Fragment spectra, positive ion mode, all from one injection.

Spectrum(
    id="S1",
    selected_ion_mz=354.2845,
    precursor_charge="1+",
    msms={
    103.0759: (1000, "C5H11O2+"),
    175.1329: (202, "C9H19O3+ (loss of C8H21NO3)"),
    59.0500: (152, "C3H7O+"),
    87.0448: (62, "C4H7O2+"),
    354.2853: (61, "C17H40NO6+ precursor"),
    119.0711: (55, "C5H11O3+"),
    78.1025: 43,
    163.1331: 40,
    122.0379: 38,
    78.0784: 34
}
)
Likely formula C17H36O6 ([M+NH4]+, ion C17H40NO6+). Confidence 0.92. Retention time: 0.2 min.
Possible structures for C17H36O6 [M+NH4]+ (probability): CCCCOCCOCCOCOCCOCCOCCCC 42% | not listed 58%

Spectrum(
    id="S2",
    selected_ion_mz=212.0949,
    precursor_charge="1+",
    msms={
    212.0951: (1000, "C7H18NO4S+ precursor"),
    90.0920: (48, "C4H12NO+ (loss of C3H6O3S)"),
    58.0660: (47, "C3H8N+ (loss of C4H10O4S)"),
    72.0815: (39, "C4H10N+ (loss of C3H8O4S)"),
    123.0113: (37, "C3H7O3S+ (loss of C4H11NO)"),
    122.0147: 15,
    168.0689: (14, "C5H14NO3S+ (loss of C2H4O)"),
    122.0369: 13,
    78.1005: 12,
    121.9906: 11
}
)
Ion formula C7H18NO4S+; adduct and structure open. Confidence 1.00. Retention time: 1.5 min.
Possible structures for C7H17NO4S [M+H]+ (probability): C[N+](C)(CCO)CCCS(=O)(=O)[O-] 30% | not listed 70%

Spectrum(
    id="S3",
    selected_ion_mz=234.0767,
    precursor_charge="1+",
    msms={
    144.9931: (1000, "C3H6NaO3S+ (loss of C4H11NO)"),
    234.0771: (942, "C7H17NNaO4S+ precursor"),
    112.0737: (224, "C4H11NNaO+ (loss of C3H6O3S)"),
    122.0358: 87,
    122.0190: 87,
    121.9975: 76,
    78.1023: 67,
    78.0880: 62,
    78.0935: 60,
    78.0763: 60
}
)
Ion formula C7H17NNaO4S+; adduct and structure open. This ion alone may not settle the call. Confidence 0.98. Retention time: 1.6 min.

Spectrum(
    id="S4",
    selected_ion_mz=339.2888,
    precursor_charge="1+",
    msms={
    339.2893: (1000, "C21H39O3+ precursor"),
    69.0707: (125, "C5H9+"),
    55.0551: (121, "C4H7+"),
    83.0862: (99, "C6H11+"),
    95.0862: (88, "C7H11+"),
    81.0706: (83, "C6H9+"),
    97.1018: (68, "C7H13+"),
    67.0551: (61, "C5H7+"),
    57.0343: (57, "C3H5O+"),
    135.1169: (54, "C10H15+")
}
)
Likely formula C21H40O4 ([M+H-H2O]+, ion C21H39O3+). Confidence 0.93. Retention time: 2.2 min.

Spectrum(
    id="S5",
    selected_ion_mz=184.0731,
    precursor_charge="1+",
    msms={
    184.0734: (1000, "C5H15NO4P+ precursor"),
    86.0971: (428, "C5H12N+ (loss of H3PO4)"),
    125.0001: (240, "C2H6O4P+ (loss of C3H9N)"),
    98.9846: (206, "H4O4P+ (loss of C5H11N)"),
    122.0249: 137,
    121.9996: 115,
    122.0439: 111,
    78.0942: 111,
    78.0826: 97,
    60.0816: (88, "C3H10N+ (loss of C2H5O4P)")
}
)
Ion formula C5H15NO4P+; adduct and structure open. May be an in-source fragment. Confidence 0.98. Retention time: 2.3 min.

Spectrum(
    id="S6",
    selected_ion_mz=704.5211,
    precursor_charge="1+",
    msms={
    184.0734: (1000, "C5H15NO4P+"),
    704.5193: (262, "C38H75NO8P+ precursor"),
    86.0971: (238, "C5H12N+"),
    125.0000: (192, "C2H6O4P+"),
    98.9847: (105, "H4O4P+"),
    71.0737: 61,
    185.0767: 35,
    60.0816: 35,
    104.1075: 27,
    56.0503: 11
}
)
[M+H]+ of PC 30:1, C38H74NO8P (rule-based lipid annotation). Sum composition; the individual chains are not resolved. Retention time: 2.3 min.

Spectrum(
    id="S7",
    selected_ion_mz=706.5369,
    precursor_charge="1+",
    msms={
    184.0733: (1000, "C5H15NO4P+"),
    706.5362: (384, "C38H77NO8P+ precursor"),
    86.0971: (229, "C5H12N+"),
    125.0000: (199, "C2H6O4P+"),
    98.9846: (113, "H4O4P+"),
    71.0737: 66,
    185.0770: 36,
    60.0816: 33,
    104.1075: 26,
    122.0183: 22
}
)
Level 3: PC 30:0 | C38H76NO8P | [M+H]+. Sum composition; the individual chains are not resolved. Retention time: 2.6 min.

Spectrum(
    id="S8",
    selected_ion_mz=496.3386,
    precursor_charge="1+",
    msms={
    496.3394: (1000, "C24H51NO7P+ precursor"),
    184.0734: (905, "C5H15NO4P+"),
    104.1075: (590, "C5H14NO+"),
    86.0971: (299, "C5H12N+"),
    125.0001: (176, "C2H6O4P+"),
    60.0816: (108, "C3H10N+"),
    98.9847: (105, "H4O4P+"),
    71.0737: 94,
    478.3282: 64,
    122.0122: 49
}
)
lysophosphatidylcholine; LPC 16:0; C24H50NO7P; [M+H]+. Retention time: 2.6 min.

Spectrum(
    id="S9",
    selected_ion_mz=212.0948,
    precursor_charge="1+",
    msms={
    212.0951: (1000, "C7H18NO4S+ precursor"),
    58.0660: (45, "C3H8N+ (loss of C4H10O4S)"),
    90.0919: (44, "C4H12NO+ (loss of C3H6O3S)"),
    72.0816: (41, "C4H10N+ (loss of C3H8O4S)"),
    123.0112: (38, "C3H7O3S+ (loss of C4H11NO)"),
    168.0690: (17, "C5H14NO3S+ (loss of C2H4O)"),
    122.0388: 12,
    78.0792: 11,
    88.0764: (11, "C4H10NO+ (loss of C3H8O3S)"),
    78.0905: 10
}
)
Ion formula C7H18NO4S+; adduct and structure open. Confidence 1.00. Retention time: 2.8 min.
Possible structures for C7H17NO4S [M+H]+ (probability): C[N+](C)(CCO)CCCS(=O)(=O)[O-] 30% | not listed 70%

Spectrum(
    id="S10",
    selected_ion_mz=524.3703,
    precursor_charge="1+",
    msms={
    524.3702: (1000, "C26H55NO7P+ precursor"),
    184.0733: (844, "C5H15NO4P+"),
    104.1074: (524, "C5H14NO+"),
    86.0971: (280, "C5H12N+"),
    125.0000: (167, "C2H6O4P+"),
    339.2892: 155,
    98.9847: (133, "H4O4P+"),
    60.0815: (95, "C3H10N+"),
    71.0737: 86,
    506.3595: 49
}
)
Level 3: LPC 18:0 | C26H54NO7P | [M+H]+. Branching and the place of the chain on the backbone are not determined. Retention time: 2.8 min.

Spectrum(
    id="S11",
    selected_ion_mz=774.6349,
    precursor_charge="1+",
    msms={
    184.0734: (1000, "C5H15NO4P+"),
    774.6302: 427,
    86.0971: (236, "C5H12N+"),
    125.0000: (204, "C2H6O4P+"),
    98.9847: (115, "H4O4P+"),
    71.0737: 79,
    185.0768: 59,
    60.0816: (41, "C3H10N+"),
    104.1074: 28,
    186.0783: 19
}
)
Lipid: PC O-36:1 (C44H88NO7P, [M+H]+). Only the total of carbons and double bonds is known. Retention time: 2.8 min.

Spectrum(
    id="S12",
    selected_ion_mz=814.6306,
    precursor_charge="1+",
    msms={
    184.0734: (1000, "C5H15NO4P+"),
    814.6310: (313, "C46H89NO8P+ precursor"),
    86.0971: (267, "C5H12N+"),
    125.0000: (235, "C2H6O4P+"),
    98.9847: (123, "H4O4P+"),
    71.0737: 74,
    60.0816: (42, "C3H10N+"),
    185.0768: 35,
    104.1073: 25,
    122.0184: 16
}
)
Level 3: PC 38:2 | C46H88NO8P | [M+H]+. Sum composition; the individual chains are not resolved. Retention time: 2.8 min.

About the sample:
Organism: Mus musculus
Instrument: Thermo Q Exactive HF hybrid Orbitrap
Treatment: DON (6-diazo-5-oxo-L-norleucine)
Material: cultured cells
Sample metadata: chromatography: HILIC; SeQuant ZIC- pHILIC (150 x 2.1mm, 5um)
Study: Targeting Pancreatic Cancer Metabolic Dependencies through Glutamine Antagonism.
Repository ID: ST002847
